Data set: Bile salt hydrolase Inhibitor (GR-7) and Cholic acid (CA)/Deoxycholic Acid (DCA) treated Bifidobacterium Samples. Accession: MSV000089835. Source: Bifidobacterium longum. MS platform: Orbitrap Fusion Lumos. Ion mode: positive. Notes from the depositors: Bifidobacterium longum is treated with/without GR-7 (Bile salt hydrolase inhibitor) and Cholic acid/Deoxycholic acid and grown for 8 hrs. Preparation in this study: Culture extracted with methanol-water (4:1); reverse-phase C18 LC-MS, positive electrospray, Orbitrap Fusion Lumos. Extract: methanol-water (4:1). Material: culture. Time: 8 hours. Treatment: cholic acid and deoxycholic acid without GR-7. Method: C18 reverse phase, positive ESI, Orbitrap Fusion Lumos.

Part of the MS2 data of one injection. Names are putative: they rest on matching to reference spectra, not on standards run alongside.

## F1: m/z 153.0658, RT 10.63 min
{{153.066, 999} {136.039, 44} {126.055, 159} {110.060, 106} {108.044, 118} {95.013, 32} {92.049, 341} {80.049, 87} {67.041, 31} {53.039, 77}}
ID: [M+H]+ of C7H8N2O2; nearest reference Cn1ccc(=O)c(C(=N)O)c1, or a close isomer. (Organoheterocyclic compounds > Pyridines and derivatives).
Peak assignments: m/z 53.039 C4H5+; m/z 80.049 C5H6N+ loss of C2H3NO2; m/z 92.049 C6H6N+ loss of CH3NO2; m/z 95.013 C5H3O2+ loss of C2H6N2; m/z 108.044 C6H6NO+ loss of CH3NO; m/z 136.039 C7H6NO2+ loss of NH3; m/z 153.066 C7H9N2O2+ (precursor)

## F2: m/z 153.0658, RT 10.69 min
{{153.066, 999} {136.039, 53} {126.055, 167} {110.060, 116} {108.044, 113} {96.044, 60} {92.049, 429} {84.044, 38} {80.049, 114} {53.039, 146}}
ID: [M+H]+ of C7H8N2O2; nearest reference Cn1ccc(=O)c(C(=N)O)c1, or a close isomer. Belongs to Pyridines and derivatives.
Peak assignments: m/z 53.039 C4H5+; m/z 80.049 C5H6N+ loss of C2H3NO2; m/z 84.044 C4H6NO+ loss of C3H3NO; m/z 92.049 C6H6N+ loss of CH3NO2; m/z 108.044 C6H6NO+ loss of CH3NO; m/z 136.039 C7H6NO2+ loss of NH3; m/z 153.066 C7H9N2O2+ (precursor)

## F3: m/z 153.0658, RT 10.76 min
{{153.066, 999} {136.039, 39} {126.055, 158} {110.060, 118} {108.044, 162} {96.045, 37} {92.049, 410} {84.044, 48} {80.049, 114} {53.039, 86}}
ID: [M+H]+ of C7H8N2O2; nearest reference Cn1ccc(=O)c(C(=N)O)c1, or a close isomer. Compound class: Organoheterocyclic compounds / Pyridines and derivatives.
Peak assignments: m/z 53.039 C4H5+; m/z 80.049 C5H6N+ loss of C2H3NO2; m/z 84.044 C4H6NO+ loss of C3H3NO; m/z 92.049 C6H6N+ loss of CH3NO2; m/z 108.044 C6H6NO+ loss of CH3NO; m/z 136.039 C7H6NO2+ loss of NH3; m/z 153.066 C7H9N2O2+ (precursor)

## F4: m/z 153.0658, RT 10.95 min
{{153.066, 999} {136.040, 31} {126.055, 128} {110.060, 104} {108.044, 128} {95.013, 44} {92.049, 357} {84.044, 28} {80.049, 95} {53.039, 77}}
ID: [M+H]+ of C7H8N2O2; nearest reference Cn1ccc(=O)c(C(=N)O)c1, or a close isomer. (Pyridines and derivatives).
Peak assignments: m/z 53.039 C4H5+; m/z 80.049 C5H6N+ loss of C2H3NO2; m/z 84.044 C4H6NO+ loss of C3H3NO; m/z 92.049 C6H6N+ loss of CH3NO2; m/z 95.013 C5H3O2+ loss of C2H6N2; m/z 108.044 C6H6NO+ loss of CH3NO; m/z 136.040 C7H6NO2+ loss of NH3; m/z 153.066 C7H9N2O2+ (precursor)

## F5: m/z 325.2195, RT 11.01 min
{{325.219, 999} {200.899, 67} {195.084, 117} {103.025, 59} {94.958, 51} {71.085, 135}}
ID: No annotation.

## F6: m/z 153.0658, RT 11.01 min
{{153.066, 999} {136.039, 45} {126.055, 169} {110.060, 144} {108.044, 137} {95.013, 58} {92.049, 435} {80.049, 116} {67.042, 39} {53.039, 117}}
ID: Level 3: C7H8N2O2 | [M+H]+ | Cn1ccc(=O)c(C(=N)O)c1 or isomer. Compound class: Organoheterocyclic compounds / Pyridines and derivatives.
Peak assignments: m/z 53.039 C4H5+; m/z 80.049 C5H6N+ loss of C2H3NO2; m/z 92.049 C6H6N+ loss of CH3NO2; m/z 95.013 C5H3O2+ loss of C2H6N2; m/z 108.044 C6H6NO+ loss of CH3NO; m/z 136.039 C7H6NO2+ loss of NH3; m/z 153.066 C7H9N2O2+ (precursor)

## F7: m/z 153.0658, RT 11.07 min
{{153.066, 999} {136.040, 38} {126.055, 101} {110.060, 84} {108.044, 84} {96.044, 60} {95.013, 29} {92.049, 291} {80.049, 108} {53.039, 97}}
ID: C7H8N2O2, [M+H]+: Cn1ccc(=O)c(C(=N)O)c1 or an isomer (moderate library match). (Pyridines and derivatives).
Peak assignments: m/z 53.039 C4H5+; m/z 80.049 C5H6N+ loss of C2H3NO2; m/z 92.049 C6H6N+ loss of CH3NO2; m/z 95.013 C5H3O2+ loss of C2H6N2; m/z 108.044 C6H6NO+ loss of CH3NO; m/z 136.040 C7H6NO2+ loss of NH3; m/z 153.066 C7H9N2O2+ (precursor)

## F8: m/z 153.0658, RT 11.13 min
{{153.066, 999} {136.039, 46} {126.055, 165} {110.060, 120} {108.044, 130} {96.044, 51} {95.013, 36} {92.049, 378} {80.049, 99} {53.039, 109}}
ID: C7H8N2O2, [M+H]+: Cn1ccc(=O)c(C(=N)O)c1 or an isomer (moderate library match). Compound class: Organoheterocyclic compounds / Pyridines and derivatives.
Peak assignments: m/z 53.039 C4H5+; m/z 80.049 C5H6N+ loss of C2H3NO2; m/z 92.049 C6H6N+ loss of CH3NO2; m/z 95.013 C5H3O2+ loss of C2H6N2; m/z 108.044 C6H6NO+ loss of CH3NO; m/z 136.039 C7H6NO2+ loss of NH3; m/z 153.066 C7H9N2O2+ (precursor)

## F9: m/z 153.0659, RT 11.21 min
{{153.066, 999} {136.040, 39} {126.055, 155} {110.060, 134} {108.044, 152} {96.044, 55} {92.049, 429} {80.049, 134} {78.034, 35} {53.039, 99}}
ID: Level 3: C7H8N2O2 | [M+H]+ | Cn1ccc(=O)c(C(=N)O)c1 or isomer Could also be N1-Methyl-2-pyridone-5-carboxamide (Cn1cc(C(=N)O)ccc1=O). (Organoheterocyclic compounds / Pyridines and derivatives).
Peak assignments: m/z 53.039 C4H5+; m/z 78.034 C5H4N+ loss of C2H5NO2; m/z 80.049 C5H6N+ loss of C2H3NO2; m/z 92.049 C6H6N+ loss of CH3NO2; m/z 108.044 C6H6NO+ loss of CH3NO; m/z 136.040 C7H6NO2+ loss of NH3; m/z 153.066 C7H9N2O2+ (precursor)

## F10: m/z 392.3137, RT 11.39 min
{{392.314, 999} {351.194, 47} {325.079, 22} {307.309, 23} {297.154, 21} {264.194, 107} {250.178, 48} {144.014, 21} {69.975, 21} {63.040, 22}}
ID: No confident match or formula.

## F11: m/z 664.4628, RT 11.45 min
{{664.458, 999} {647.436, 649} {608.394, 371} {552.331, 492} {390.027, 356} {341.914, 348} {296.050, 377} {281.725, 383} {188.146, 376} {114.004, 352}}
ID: Unknown.

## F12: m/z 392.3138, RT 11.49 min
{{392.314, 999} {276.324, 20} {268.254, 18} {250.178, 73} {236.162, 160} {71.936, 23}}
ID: No confident match or formula.

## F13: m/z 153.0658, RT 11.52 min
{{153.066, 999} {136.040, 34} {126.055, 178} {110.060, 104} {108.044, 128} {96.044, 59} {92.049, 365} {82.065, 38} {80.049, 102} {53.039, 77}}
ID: [M+H]+ of C7H8N2O2: N1-Methyl-2-pyridone-5-carboxamide, Cn1cc(C(N)=O)ccc1=O, or an isomer much like it. Class: Pyridines and derivatives.
Peak assignments: m/z 53.039 C4H5+; m/z 80.049 C5H6N+ loss of C2H3NO2; m/z 82.065 C5H8N+ loss of C2HNO2; m/z 92.049 C6H6N+ loss of CH3NO2; m/z 96.044 C5H6NO+ loss of C2H3NO; m/z 108.044 C6H6NO+ loss of CH3NO; m/z 110.060 C6H8NO+ loss of HNCO; m/z 126.055 C6H8NO2+ loss of HCN; m/z 136.040 C7H6NO2+ loss of NH3; m/z 153.066 C7H9N2O2+ (precursor)
Ranked candidates for C7H8N2O2 [M+H]+: N1-Methyl-2-pyridone-5-carboxamide, Cn1cc(C(N)=O)ccc1=O 0.48; something else 0.52

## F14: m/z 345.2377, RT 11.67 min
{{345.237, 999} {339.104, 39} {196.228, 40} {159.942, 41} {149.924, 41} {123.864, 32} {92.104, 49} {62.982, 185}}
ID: Not annotated.

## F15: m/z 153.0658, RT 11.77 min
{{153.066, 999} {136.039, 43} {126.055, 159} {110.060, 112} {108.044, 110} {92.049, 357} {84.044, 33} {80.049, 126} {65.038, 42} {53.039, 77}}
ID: [M+H]+ of C7H8N2O2; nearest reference Cn1ccc(=O)c(C(=N)O)c1, or a close isomer. (Organoheterocyclic compounds / Pyridines and derivatives).
Peak assignments: m/z 53.039 C4H5+; m/z 80.049 C5H6N+ loss of C2H3NO2; m/z 84.044 C4H6NO+ loss of C3H3NO; m/z 92.049 C6H6N+ loss of CH3NO2; m/z 108.044 C6H6NO+ loss of CH3NO; m/z 136.039 C7H6NO2+ loss of NH3; m/z 153.066 C7H9N2O2+ (precursor)

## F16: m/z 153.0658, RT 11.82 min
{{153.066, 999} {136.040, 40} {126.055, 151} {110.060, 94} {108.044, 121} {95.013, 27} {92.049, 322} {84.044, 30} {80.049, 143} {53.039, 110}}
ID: Level 3: C7H8N2O2 | [M+H]+ | Cn1ccc(=O)c(C(=N)O)c1 or isomer. Belongs to Organoheterocyclic compounds > Pyridines and derivatives.
Peak assignments: m/z 53.039 C4H5+; m/z 80.049 C5H6N+ loss of C2H3NO2; m/z 84.044 C4H6NO+ loss of C3H3NO; m/z 92.049 C6H6N+ loss of CH3NO2; m/z 95.013 C5H3O2+ loss of C2H6N2; m/z 108.044 C6H6NO+ loss of CH3NO; m/z 136.040 C7H6NO2+ loss of NH3; m/z 153.066 C7H9N2O2+ (precursor)

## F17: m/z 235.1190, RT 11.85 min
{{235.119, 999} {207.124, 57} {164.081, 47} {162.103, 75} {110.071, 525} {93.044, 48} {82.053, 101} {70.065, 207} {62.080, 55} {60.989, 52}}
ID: [M+H]+ of C11H14N4O2. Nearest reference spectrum Cyclo(his-pro), N12CCCC1C(=O)NC(Cc1cnc[nH]1)C2=O; the fit is partial, so an isomer is as likely. Belongs to Organic acids and derivatives / Carboxylic acids and derivatives.
Peak assignments: m/z 70.065 C4H8N+; m/z 93.044 C5H5N2+; m/z 110.071 C5H8N3+; m/z 162.103 C9H12N3+ loss of C2H3NO2; m/z 207.124 C10H15N4O+ loss of CO; m/z 235.119 C11H15N4O2+ (precursor)

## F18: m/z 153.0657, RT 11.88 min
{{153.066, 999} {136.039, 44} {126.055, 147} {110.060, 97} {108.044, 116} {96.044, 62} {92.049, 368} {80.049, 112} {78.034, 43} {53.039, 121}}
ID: C7H8N2O2, [M+H]+: Cn1ccc(=O)c(C(=N)O)c1 or an isomer (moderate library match). Class: Pyridines and derivatives.
Peak assignments: m/z 53.039 C4H5+; m/z 78.034 C5H4N+ loss of C2H5NO2; m/z 80.049 C5H6N+ loss of C2H3NO2; m/z 92.049 C6H6N+ loss of CH3NO2; m/z 108.044 C6H6NO+ loss of CH3NO; m/z 136.039 C7H6NO2+ loss of NH3; m/z 153.066 C7H9N2O2+ (precursor)

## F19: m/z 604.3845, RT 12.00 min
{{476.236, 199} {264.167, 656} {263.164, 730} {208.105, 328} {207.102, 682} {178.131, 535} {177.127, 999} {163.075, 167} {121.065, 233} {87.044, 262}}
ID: [M+NH4]+ of C34H50O8: Cc1cc(CCC(=O)OCCOCCOCCOC(=O)CCc2cc(C)c(O)c(C(C)(C)C)c2)cc(C(C)(C)C)c1O, or an isomer much like it. Class: Benzene and substituted derivatives.
Peak assignments: m/z 87.044 C4H7O2+; m/z 121.065 C8H9O+; m/z 163.075 C10H11O2+; m/z 177.127 C12H17O+; m/z 207.102 C12H15O3+; m/z 263.164 C16H23O3+
Ranked candidates for C34H50O8 [M+NH4]+: Cc1cc(CCC(=O)OCCOCCOCCOC(=O)CCc2cc(C)c(O)c(C(C)(C)C)c2)cc(C(C)(C)C)c1O 0.45; something else 0.55

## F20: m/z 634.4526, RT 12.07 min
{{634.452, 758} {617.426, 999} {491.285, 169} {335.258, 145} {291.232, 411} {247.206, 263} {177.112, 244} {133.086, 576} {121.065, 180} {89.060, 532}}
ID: [M+NH4]+ of C33H60O10. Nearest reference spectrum Nonoxynol-9, CCCCCCCCCc1ccc(OCCOCCOCCOCCOCCOCCOCCOCCOCCO)cc1; the fit is partial, so an isomer is as likely. Compound class: Benzenoids / Phenol ethers.
Peak assignments: m/z 89.060 C4H9O2+; m/z 121.065 C8H9O+; m/z 133.086 C6H13O3+; m/z 177.112 C8H17O4+; m/z 247.206 C17H27O+; m/z 291.232 C19H31O2+; m/z 335.258 C21H35O3+; m/z 491.285 C24H43O10+; m/z 617.426 C33H61O10+ loss of NH3; m/z 634.452 C33H64NO10+ (precursor)

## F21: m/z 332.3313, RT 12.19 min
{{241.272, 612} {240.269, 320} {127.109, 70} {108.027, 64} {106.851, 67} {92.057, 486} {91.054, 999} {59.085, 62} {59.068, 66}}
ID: [M]+ of C23H42N: Benzyl-dimethyl-tetradecylammonium, CCCCCCCCCCCCCC[N+](C)(C)Cc1ccccc1, or an isomer much like it. Class: Benzene and substituted derivatives.
Peak assignments: m/z 59.085 C4H11+; m/z 91.054 C7H7+; m/z 240.269 C16H34N+ loss of C7H8
Ranked candidates for C23H42N [M]+: Benzyl-dimethyl-tetradecylammonium, CCCCCCCCCCCCCC[N+](C)(C)Cc1ccccc1 0.94; something else 0.06

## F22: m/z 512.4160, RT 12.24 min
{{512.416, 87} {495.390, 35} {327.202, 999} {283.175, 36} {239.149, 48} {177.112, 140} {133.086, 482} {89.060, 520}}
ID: Likely formula C26H54O8 ([M+NH4]+, ion C26H58NO8+). Class: Organooxygen compounds.
Peak assignments: m/z 89.060 C4H9O2+; m/z 133.086 C6H13O3+; m/z 177.112 C8H17O4+; m/z 239.149 C10H23O6+; m/z 327.202 C14H31O8+; m/z 512.416 C26H58NO8+ (precursor)
Ranked candidates for C26H54O8 [M+NH4]+: Dodecylheptaglycol, CCCCCCCCCCCCOCCOCCOCCOCCOCCOCCOCCO 0.18; CCCCCCCCCCC(C)OCCOCCOCCOCCOCCOCCOCCO (in silico) 0.07; CCCCCCCC(CCCC)OCCOCCOCCOCCOCCOCCOCCO 0.06; something else 0.69

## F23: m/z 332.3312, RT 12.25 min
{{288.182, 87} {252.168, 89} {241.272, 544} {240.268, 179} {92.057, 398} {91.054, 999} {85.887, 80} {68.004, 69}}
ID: [M]+ of C23H42N: Benzyl-dimethyl-tetradecylammonium, CCCCCCCCCCCCCC[N+](C)(C)Cc1ccccc1, or an isomer much like it. Class: Benzene and substituted derivatives.
Peak assignments: m/z 91.054 C7H7+; m/z 240.268 C16H34N+ loss of C7H8
Ranked candidates for C23H42N [M]+: Benzyl-dimethyl-tetradecylammonium, CCCCCCCCCCCCCC[N+](C)(C)Cc1ccccc1 0.93; something else 0.07

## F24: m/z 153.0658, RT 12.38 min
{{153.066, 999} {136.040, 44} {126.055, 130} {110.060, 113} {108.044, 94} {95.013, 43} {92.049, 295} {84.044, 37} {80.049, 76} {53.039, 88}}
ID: C7H8N2O2, [M+H]+: Cn1ccc(=O)c(C(=N)O)c1 or an isomer (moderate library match). Class: Organoheterocyclic compounds / Pyridines and derivatives.
Peak assignments: m/z 53.039 C4H5+; m/z 80.049 C5H6N+ loss of C2H3NO2; m/z 84.044 C4H6NO+ loss of C3H3NO; m/z 92.049 C6H6N+ loss of CH3NO2; m/z 95.013 C5H3O2+ loss of C2H6N2; m/z 108.044 C6H6NO+ loss of CH3NO; m/z 136.040 C7H6NO2+ loss of NH3; m/z 153.066 C7H9N2O2+ (precursor)

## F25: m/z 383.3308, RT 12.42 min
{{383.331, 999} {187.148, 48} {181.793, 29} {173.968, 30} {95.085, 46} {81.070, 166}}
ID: Composition C27H43O+; not identified further. Class: Steroids and steroid derivatives.
Peak assignments: m/z 81.070 C6H9+; m/z 95.085 C7H11+; m/z 187.148 C14H19+; m/z 383.331 C27H43O+ (precursor)
Ranked candidates for C27H42O [M+H]+: 3,5-cholestadien-7-one, CC(C)CCCC(C)C1CCC2C3C(=O)C=C4C=CCCC4(C)C3CCC12C 0.41; CC(C)CCCC(C)C1CCC2C3C(C=O)=C4C=CCCC4(C)C3CCC12C 0.17; CC(C)CCCC(C)C1CCC2C3CC(=O)C4=CC=CCC4(C)C3CCC12C 0.03; something else 0.39

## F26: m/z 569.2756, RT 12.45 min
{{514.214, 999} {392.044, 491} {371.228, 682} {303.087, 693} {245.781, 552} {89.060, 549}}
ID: Unassigned.

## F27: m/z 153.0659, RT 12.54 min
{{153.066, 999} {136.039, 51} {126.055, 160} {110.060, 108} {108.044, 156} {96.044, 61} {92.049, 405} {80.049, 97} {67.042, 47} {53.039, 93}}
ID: Level 3: C7H8N2O2 | [M+H]+ | Cn1ccc(=O)c(C(=N)O)c1 or isomer. Class: Pyridines and derivatives.
Peak assignments: m/z 53.039 C4H5+; m/z 80.049 C5H6N+ loss of C2H3NO2; m/z 92.049 C6H6N+ loss of CH3NO2; m/z 108.044 C6H6NO+ loss of CH3NO; m/z 136.039 C7H6NO2+ loss of NH3; m/z 153.066 C7H9N2O2+ (precursor)

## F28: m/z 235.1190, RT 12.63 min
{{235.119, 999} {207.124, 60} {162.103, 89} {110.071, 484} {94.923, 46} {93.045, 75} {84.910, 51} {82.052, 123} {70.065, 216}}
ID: Level 2: Cyclo(his-pro) | C11H14N4O2 | [M+H]+ | O=C1NC(Cc2cnc[nH]2)C(=O)N2CCCC12. (Carboxylic acids and derivatives).
Peak assignments: m/z 70.065 C4H8N+; m/z 93.045 C5H5N2+; m/z 110.071 C5H8N3+; m/z 162.103 C9H12N3+ loss of C2H3NO2; m/z 207.124 C10H15N4O+ loss of CO; m/z 235.119 C11H15N4O2+ (precursor)

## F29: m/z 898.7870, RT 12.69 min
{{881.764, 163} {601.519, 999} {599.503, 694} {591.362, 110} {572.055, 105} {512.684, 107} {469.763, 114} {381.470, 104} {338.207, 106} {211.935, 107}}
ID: triacylglycerol; TG 54:5; C57H100O6; [M+NH4]+. Sum composition; the individual chains are not resolved.
Peak assignments: m/z 599.503 C39H67O4+; m/z 601.519 C39H69O4+

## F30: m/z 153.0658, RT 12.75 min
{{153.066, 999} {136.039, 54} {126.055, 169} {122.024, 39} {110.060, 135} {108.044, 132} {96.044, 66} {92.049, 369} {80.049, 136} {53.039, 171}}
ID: [M+H]+ of C7H8N2O2: N1-Methyl-2-pyridone-5-carboxamide, Cn1cc(C(N)=O)ccc1=O, or an isomer much like it. Class: Pyridines and derivatives.
Peak assignments: m/z 53.039 C4H5+; m/z 80.049 C5H6N+ loss of C2H3NO2; m/z 92.049 C6H6N+ loss of CH3NO2; m/z 96.044 C5H6NO+ loss of C2H3NO; m/z 108.044 C6H6NO+ loss of CH3NO; m/z 110.060 C6H8NO+ loss of HNCO; m/z 122.024 C6H4NO2+ loss of CH5N; m/z 126.055 C6H8NO2+ loss of HCN; m/z 136.039 C7H6NO2+ loss of NH3; m/z 153.066 C7H9N2O2+ (precursor)
Ranked candidates for C7H8N2O2 [M+H]+: N1-Methyl-2-pyridone-5-carboxamide, Cn1cc(C(N)=O)ccc1=O 0.48; something else 0.52

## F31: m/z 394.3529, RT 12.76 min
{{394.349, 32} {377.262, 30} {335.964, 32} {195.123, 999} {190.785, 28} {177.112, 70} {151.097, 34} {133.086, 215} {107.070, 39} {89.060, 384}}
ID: Likely formula C21H44O5 ([M+NH4]+, ion C21H48NO5+). Class: Organooxygen compounds.
Peak assignments: m/z 195.123 C8H19O5+; m/z 394.349 C21H48NO5+ (precursor)
Ranked candidates for C21H44O5 [M+NH4]+: 2-[2-[2-(2-tridecoxyethoxy)ethoxy]ethoxy]ethanol, CCCCCCCCCCCCCOCCOCCOCCOCCO 0.13; 2-[2-[2-(2-tridecan-7-yloxyethoxy)ethoxy]ethoxy]ethanol, CCCCCCC(CCCCCC)OCCOCCOCCOCCO 0.06; CCCCCCCCCCCC(C)OCCOCCOCCOCCO (in silico) 0.04; something else 0.77

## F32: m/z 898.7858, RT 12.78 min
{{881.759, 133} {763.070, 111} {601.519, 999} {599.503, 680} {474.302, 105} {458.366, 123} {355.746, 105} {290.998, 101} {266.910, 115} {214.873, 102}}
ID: Lipid: TG 54:5 (C57H100O6, [M+NH4]+). Only the total of carbons and double bonds is known.
Peak assignments: m/z 599.503 C39H67O4+; m/z 601.519 C39H69O4+; m/z 881.759 C57H101O6+ loss of NH3

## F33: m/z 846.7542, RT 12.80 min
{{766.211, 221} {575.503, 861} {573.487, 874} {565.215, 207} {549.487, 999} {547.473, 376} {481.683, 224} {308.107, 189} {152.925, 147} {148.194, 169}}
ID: Level 3: TG 50:3 | C53H96O6 | [M+NH4]+.
Peak assignments: m/z 547.473 C35H63O4+; m/z 549.487 C35H65O4+; m/z 573.487 C37H65O4+; m/z 575.503 C37H67O4+

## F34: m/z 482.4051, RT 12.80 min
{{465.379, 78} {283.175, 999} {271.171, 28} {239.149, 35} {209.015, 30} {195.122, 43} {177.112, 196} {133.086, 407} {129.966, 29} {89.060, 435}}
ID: Likely formula C25H52O7 ([M+NH4]+, ion C25H56NO7+). Class: Organooxygen compounds.
Peak assignments: m/z 195.122 C8H19O5+; m/z 283.175 C12H27O7+; m/z 465.379 C25H53O7+ loss of NH3
Ranked candidates for C25H52O7 [M+NH4]+: CCCCCCCCCCCCCOCCOCCOCCOCCOCCOCCO 0.28; CCCCCCCCCCCC(C)OCCOCCOCCOCCOCCOCCO (in silico) 0.06; something else 0.66

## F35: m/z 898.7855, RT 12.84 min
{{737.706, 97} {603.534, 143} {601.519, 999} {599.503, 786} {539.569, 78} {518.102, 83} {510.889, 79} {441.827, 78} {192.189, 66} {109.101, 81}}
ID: triacylglycerol; TG 54:5; C57H100O6; [M+NH4]+.
Peak assignments: m/z 109.101 C8H13+; m/z 599.503 C39H67O4+; m/z 601.519 C39H69O4+; m/z 603.534 C39H71O4+

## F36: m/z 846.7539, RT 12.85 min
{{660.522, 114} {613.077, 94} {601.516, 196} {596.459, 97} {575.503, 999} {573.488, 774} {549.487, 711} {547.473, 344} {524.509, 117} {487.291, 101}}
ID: Lipid: TG 50:3 (C53H96O6, [M+NH4]+). Only the total of carbons and double bonds is known.
Peak assignments: m/z 547.473 C35H63O4+; m/z 549.487 C35H65O4+; m/z 573.488 C37H65O4+; m/z 575.503 C37H67O4+

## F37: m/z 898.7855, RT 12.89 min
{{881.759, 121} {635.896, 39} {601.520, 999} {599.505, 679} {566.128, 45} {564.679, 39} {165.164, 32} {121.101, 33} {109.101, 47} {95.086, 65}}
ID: Level 3: TG 54:5 | C57H100O6 | [M+NH4]+. Sum composition; the individual chains are not resolved.
Peak assignments: m/z 95.086 C7H11+; m/z 109.101 C8H13+; m/z 599.505 C39H67O4+; m/z 601.520 C39H69O4+; m/z 881.759 C57H101O6+ loss of NH3

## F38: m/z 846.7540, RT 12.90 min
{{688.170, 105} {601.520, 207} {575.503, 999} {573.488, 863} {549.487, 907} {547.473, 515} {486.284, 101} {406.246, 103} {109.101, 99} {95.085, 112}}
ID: Lipid: TG 50:3 (C53H96O6, [M+NH4]+). Only the total of carbons and double bonds is known.
Peak assignments: m/z 95.085 C7H11+; m/z 109.101 C8H13+; m/z 547.473 C35H63O4+; m/z 549.487 C35H65O4+; m/z 573.488 C37H65O4+; m/z 575.503 C37H67O4+; m/z 601.520 C39H69O4+
